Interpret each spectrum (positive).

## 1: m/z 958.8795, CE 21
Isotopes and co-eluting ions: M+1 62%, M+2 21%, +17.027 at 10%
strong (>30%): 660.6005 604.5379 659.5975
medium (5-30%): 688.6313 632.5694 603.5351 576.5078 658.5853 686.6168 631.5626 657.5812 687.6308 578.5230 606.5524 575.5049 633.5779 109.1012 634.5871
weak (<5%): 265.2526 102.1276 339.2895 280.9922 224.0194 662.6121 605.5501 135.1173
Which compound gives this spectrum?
[M+NH4]+ of TG 58:3, C61H112O6 (rule-based lipid annotation). tR 791 s.
Annotated peaks: 659.5975 C43H79O4+ | 657.5812 C43H77O4+ | 605.5501 C39H73O4+ | 603.5351 C39H71O4+ | 575.5049 C37H67O4+ | 339.2895 C21H39O3+ | 265.2526 C18H33O+ | 135.1173 C10H15+ | 109.1012 C8H13+ | 102.1276 C6H16N+

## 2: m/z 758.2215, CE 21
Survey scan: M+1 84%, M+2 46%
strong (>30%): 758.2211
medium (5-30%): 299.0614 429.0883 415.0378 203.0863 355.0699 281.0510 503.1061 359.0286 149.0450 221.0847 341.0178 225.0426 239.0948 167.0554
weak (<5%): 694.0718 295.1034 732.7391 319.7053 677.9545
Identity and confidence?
No confident match or formula. tR 791 s.

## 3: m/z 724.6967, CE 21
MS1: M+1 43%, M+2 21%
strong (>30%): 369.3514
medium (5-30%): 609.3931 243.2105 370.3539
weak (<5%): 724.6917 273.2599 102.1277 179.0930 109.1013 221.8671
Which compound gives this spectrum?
[M+NH4]+ of CE 22:1, C49H86O2 (rule-based lipid annotation). tR 792 s.
Annotated peaks: 724.6917 C49H90NO2+ (precursor) | 369.3514 C27H45+ | 243.2105 C18H27+ | 109.1013 C8H13+ | 102.1277 C6H16N+

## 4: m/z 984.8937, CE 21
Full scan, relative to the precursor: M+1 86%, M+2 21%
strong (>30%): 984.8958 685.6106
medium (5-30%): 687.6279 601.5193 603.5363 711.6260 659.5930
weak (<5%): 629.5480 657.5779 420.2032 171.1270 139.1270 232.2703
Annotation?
triacylglycerol; TG 60:4; C63H114O6; [M+NH4]+. Sum composition; the individual chains are not resolved. tR 797 s.
Annotated peaks: 984.8958 C63H118NO6+ (precursor) | 687.6279 C45H83O4+ | 603.5363 C39H71O4+ | 601.5193 C39H69O4+

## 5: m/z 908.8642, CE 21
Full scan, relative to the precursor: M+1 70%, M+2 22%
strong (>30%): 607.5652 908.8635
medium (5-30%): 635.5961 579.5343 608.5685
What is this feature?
[M+NH4]+ of TG 54:0, C57H110O6 (rule-based lipid annotation). Sum composition; the individual chains are not resolved. tR 800 s.
Annotated peaks: 908.8635 C57H114NO6+ (precursor) | 635.5961 C41H79O4+ | 607.5652 C39H75O4+ | 579.5343 C37H71O4+

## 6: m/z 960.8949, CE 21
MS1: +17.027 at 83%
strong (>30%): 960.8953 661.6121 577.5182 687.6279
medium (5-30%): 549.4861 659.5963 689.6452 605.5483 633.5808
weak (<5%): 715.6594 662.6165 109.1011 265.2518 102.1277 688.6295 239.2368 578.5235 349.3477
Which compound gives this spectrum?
[M+NH4]+ of TG 58:2, C61H114O6 (rule-based lipid annotation). tR 806 s.
Annotated peaks: 960.8953 C61H118NO6+ (precursor) | 715.6594 C47H87O4+ | 689.6452 C45H85O4+ | 687.6279 C45H83O4+ | 661.6121 C43H81O4+ | 659.5963 C43H79O4+ | 633.5808 C41H77O4+ | 577.5182 C37H69O4+ | 549.4861 C35H65O4+ | 265.2518 C18H33O+ | 239.2368 C16H31O+ | 109.1011 C8H13+ | 102.1277 C6H16N+

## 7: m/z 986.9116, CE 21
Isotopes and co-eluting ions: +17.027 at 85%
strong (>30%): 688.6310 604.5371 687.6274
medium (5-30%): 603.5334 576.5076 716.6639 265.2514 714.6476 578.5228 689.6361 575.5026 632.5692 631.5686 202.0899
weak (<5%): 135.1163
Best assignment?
[M+NH4]+ of TG 60:3, C63H116O6 (rule-based lipid annotation). tR 810 s.
Annotated peaks: 687.6274 C45H83O4+ | 603.5334 C39H71O4+ | 575.5026 C37H67O4+ | 135.1163 C10H15+

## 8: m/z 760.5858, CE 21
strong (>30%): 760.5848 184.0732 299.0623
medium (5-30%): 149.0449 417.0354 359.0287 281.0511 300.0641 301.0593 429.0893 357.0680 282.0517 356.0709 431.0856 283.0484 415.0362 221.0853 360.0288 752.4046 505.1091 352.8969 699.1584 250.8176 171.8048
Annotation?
Level 3: PC 34:1 | C42H82NO8P | [M+H]+. tR 816 s.
Annotated peaks: 760.5848 C42H83NO8P+ (precursor) | 184.0732 C5H15NO4P+ | 149.0449 C5H9O5+

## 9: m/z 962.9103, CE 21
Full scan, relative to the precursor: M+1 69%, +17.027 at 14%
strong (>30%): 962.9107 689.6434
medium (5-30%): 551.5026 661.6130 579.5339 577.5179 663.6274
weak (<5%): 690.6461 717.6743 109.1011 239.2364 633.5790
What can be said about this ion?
[M+NH4]+ of TG 58:1, C61H116O6 (rule-based lipid annotation). tR 825 s.
Annotated peaks: 962.9107 C61H120NO6+ (precursor) | 717.6743 C47H89O4+ | 689.6434 C45H85O4+ | 663.6274 C43H83O4+ | 661.6130 C43H81O4+ | 579.5339 C37H71O4+ | 577.5179 C37H69O4+ | 551.5026 C35H67O4+ | 239.2364 C16H31O+ | 109.1011 C8H13+

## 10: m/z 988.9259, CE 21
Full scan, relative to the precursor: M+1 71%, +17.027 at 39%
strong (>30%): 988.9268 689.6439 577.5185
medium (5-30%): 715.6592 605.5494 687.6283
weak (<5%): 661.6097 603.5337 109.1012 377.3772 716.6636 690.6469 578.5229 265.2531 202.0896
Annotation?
Lipid: TG 60:2 (C63H118O6, [M+NH4]+). tR 828 s.
Annotated peaks: 988.9268 C63H122NO6+ (precursor) | 715.6592 C47H87O4+ | 689.6439 C45H85O4+ | 687.6283 C45H83O4+ | 605.5494 C39H73O4+ | 603.5337 C39H71O4+ | 577.5185 C37H69O4+ | 377.3772 C26H49O+ | 265.2531 C18H33O+ | 109.1012 C8H13+

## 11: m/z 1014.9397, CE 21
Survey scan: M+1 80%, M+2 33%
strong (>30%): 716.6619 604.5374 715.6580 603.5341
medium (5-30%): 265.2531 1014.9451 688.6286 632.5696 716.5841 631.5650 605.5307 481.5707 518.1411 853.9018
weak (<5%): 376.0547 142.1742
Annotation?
Level 3: TG 62:3 | C65H120O6 | [M+NH4]+. tR 832 s.
Annotated peaks: 1014.9451 C65H124NO6+ (precursor) | 715.6580 C47H87O4+ | 631.5650 C41H75O4+ | 603.5341 C39H71O4+ | 265.2531 C18H33O+

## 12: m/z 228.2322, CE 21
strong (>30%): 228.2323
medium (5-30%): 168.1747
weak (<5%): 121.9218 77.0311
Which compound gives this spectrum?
Ion formula C14H30NO+; adduct and structure open. tR 838 s.
Annotated peaks: 228.2323 C14H30NO+ (precursor) | 168.1747 C11H22N+

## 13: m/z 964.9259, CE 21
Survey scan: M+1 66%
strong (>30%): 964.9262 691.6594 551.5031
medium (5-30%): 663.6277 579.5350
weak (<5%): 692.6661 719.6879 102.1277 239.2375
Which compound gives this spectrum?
Level 3: TG 58:0 | C61H118O6 | [M+NH4]+. tR 847 s.
Annotated peaks: 964.9262 C61H122NO6+ (precursor) | 691.6594 C45H87O4+ | 663.6277 C43H83O4+ | 579.5350 C37H71O4+ | 551.5031 C35H67O4+ | 239.2375 C16H31O+ | 102.1277 C6H16N+

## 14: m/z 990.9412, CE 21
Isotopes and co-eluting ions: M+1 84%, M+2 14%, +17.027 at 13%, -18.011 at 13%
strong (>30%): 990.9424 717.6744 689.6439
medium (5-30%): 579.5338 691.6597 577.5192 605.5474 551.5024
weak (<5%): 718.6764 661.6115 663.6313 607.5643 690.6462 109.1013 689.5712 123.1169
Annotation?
Lipid: TG 60:1 (C63H120O6, [M+NH4]+). tR 848 s.
Annotated peaks: 990.9424 C63H124NO6+ (precursor) | 717.6744 C47H89O4+ | 691.6597 C45H87O4+ | 689.6439 C45H85O4+ | 661.6115 C43H81O4+ | 607.5643 C39H75O4+ | 579.5338 C37H71O4+ | 577.5192 C37H69O4+ | 551.5024 C35H67O4+ | 123.1169 C9H15+ | 109.1013 C8H13+

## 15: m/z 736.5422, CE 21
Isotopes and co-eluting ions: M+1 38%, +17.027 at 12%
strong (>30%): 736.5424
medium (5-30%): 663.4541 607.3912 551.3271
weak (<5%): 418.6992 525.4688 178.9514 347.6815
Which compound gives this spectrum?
Unassigned. tR 857 s.

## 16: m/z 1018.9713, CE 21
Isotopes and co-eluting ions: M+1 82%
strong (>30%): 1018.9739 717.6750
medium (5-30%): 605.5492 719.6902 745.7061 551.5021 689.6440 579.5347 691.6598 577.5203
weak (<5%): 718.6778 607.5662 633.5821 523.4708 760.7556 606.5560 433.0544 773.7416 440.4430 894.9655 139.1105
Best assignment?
[M+NH4]+ of TG 62:1, C65H124O6 (rule-based lipid annotation). Only the total of carbons and double bonds is known. tR 870 s.
Annotated peaks: 1018.9739 C65H128NO6+ (precursor) | 760.7556 C50H98NO3+ | 745.7061 C49H93O4+ | 719.6902 C47H91O4+ | 717.6750 C47H89O4+ | 691.6598 C45H87O4+ | 689.6440 C45H85O4+ | 633.5821 C41H77O4+ | 607.5662 C39H75O4+ | 605.5492 C39H73O4+ | 579.5347 C37H71O4+ | 577.5203 C37H69O4+

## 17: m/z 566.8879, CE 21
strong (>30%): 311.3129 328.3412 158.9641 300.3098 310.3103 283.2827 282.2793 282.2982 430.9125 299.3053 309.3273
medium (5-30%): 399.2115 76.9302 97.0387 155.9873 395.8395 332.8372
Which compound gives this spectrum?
No confident match or formula. tR 940 s.

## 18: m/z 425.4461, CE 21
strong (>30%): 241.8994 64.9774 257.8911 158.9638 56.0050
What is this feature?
No annotation. tR 979 s.

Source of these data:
Sample origin: Homo sapiens; human cytomegalovirus
Instrument: Thermo Orbitrap Exploris 240
Sample metadata: material: cultured primary fibroblast cells; strain: primary human foreskin fibroblasts (HFF); time: 72 hours post infection; method: positive mode, reversed phase C18; treatment: HCMV infection with vehicle (water); dna synthesis inhibtor: H20 Time
Title: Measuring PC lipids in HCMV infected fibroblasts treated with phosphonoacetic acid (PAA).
